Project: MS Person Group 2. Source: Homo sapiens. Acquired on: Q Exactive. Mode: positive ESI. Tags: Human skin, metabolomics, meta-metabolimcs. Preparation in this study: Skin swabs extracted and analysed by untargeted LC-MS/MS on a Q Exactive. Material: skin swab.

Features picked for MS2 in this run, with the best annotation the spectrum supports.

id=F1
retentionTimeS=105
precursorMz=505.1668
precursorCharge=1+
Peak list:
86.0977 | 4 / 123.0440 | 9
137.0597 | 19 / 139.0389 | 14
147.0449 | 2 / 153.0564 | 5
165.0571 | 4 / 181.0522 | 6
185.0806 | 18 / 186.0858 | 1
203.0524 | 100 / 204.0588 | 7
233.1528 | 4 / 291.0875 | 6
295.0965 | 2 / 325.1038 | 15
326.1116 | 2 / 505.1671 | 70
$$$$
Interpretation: Level 3: C23H30O11 | [M+Na]+ | Hovetrichoside A or isomer | COc1cc(C(CO)C(OC2OC(CO)C(O)C(O)C2O)c2ccc(O)c(OC)c2)ccc1O. Belongs to Phenylpropanoids and polyketides > Stilbenes.

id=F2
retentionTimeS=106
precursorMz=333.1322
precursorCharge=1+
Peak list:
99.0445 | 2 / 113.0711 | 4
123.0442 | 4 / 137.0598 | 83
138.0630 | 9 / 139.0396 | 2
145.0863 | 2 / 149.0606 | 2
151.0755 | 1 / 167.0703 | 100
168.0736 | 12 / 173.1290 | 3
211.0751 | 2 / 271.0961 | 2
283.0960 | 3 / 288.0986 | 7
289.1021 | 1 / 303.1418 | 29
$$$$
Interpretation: The ion is C18H21O6+. Estimated probability 1.00.

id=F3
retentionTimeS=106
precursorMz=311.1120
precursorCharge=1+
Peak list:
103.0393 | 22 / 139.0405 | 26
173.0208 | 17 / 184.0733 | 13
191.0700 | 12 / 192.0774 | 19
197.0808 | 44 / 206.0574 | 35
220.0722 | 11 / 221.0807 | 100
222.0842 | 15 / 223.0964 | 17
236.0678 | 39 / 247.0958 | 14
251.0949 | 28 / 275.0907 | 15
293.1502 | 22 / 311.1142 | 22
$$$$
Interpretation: Fragments: 275.0907 C15H15O5+, 247.0958 C14H15O4+, 223.0964 C12H15O4+, 221.0807 C12H13O4+, 197.0808 C10H13O4+, 103.0393 C4H7O3+. The ion is C15H19O7+. Estimated probability 0.99.

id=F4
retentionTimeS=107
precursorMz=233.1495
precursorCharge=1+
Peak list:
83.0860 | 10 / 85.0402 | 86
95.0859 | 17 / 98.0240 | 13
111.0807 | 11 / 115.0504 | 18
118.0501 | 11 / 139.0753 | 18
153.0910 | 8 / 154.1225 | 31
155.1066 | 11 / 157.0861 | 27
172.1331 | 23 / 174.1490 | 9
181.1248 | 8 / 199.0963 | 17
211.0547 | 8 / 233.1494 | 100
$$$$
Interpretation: The ion is C10H21N2O4+. Estimated probability 0.99.

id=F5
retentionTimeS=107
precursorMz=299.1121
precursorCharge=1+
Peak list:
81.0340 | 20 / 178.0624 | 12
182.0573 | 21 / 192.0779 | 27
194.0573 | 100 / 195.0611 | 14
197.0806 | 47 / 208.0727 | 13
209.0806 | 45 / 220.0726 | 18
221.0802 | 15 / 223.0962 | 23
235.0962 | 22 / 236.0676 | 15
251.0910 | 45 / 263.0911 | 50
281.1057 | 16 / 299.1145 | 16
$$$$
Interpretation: Fragment formulas: 263.0911 C14H15O5+, 251.0910 C13H15O5+, 235.0962 C13H15O4+, 223.0962 C12H15O4+, 209.0806 C11H13O4+, 197.0806 C10H13O4+. The ion is C14H19O7+. Estimated probability 0.98.

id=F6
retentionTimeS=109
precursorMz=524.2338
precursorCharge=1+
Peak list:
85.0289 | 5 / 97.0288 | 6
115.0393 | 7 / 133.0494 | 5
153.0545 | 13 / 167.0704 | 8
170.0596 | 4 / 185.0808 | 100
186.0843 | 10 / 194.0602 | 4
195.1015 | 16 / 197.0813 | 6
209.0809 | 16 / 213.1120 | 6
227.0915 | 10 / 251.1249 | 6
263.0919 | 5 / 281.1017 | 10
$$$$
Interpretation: Fragment formulas: 281.1017 C14H17O6+, 227.0915 C11H15O5+, 209.0809 C11H13O4+, 195.1015 C11H15O3+, 185.0808 C9H13O4+, 153.0545 C8H9O3+. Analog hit: Kelampayoside A | COc1cc(OC2OC(COC3OCC(O)(CO)C3O)C(O)C(O)C2O)cc(OC)c1OC | [M+NH4]+ | delta +28.0313 | +C2H4. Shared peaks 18, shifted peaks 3. That gives C22H34O13 ([M+NH4]+). The formula is firmer than the structure.

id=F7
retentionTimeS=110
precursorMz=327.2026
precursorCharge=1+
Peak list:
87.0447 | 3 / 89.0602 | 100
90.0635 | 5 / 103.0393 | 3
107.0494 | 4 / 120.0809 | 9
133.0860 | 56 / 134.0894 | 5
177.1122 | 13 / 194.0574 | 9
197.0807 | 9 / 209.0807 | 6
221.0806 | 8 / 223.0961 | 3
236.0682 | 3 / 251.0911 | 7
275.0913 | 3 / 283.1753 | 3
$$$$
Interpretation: Main product ions: 177.1122 C8H17O4+, 133.0860 C6H13O3+, 89.0602 C4H9O2+. Best structure, with high confidence: heptaethylene glycol, OCCOCCOCCOCCOCCOCCOCCO (C14H30O8, [M+H]+). Likely class: Organooxygen compounds. Estimated probability 0.90.
Structure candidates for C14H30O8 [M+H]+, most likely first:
heptaethylene glycol, OCCOCCOCCOCCOCCOCCOCCO, p=0.90
something else, p=0.10

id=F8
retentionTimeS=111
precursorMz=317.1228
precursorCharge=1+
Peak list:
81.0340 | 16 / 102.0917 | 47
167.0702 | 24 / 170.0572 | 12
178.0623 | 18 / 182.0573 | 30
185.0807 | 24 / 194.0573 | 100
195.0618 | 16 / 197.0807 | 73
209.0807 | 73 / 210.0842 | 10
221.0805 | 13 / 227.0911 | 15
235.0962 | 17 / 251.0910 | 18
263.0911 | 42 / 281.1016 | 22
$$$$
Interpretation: C14H21O8+; most likely C14H20O8 as [M+H]+. No structure assigned. Estimated probability 0.96.
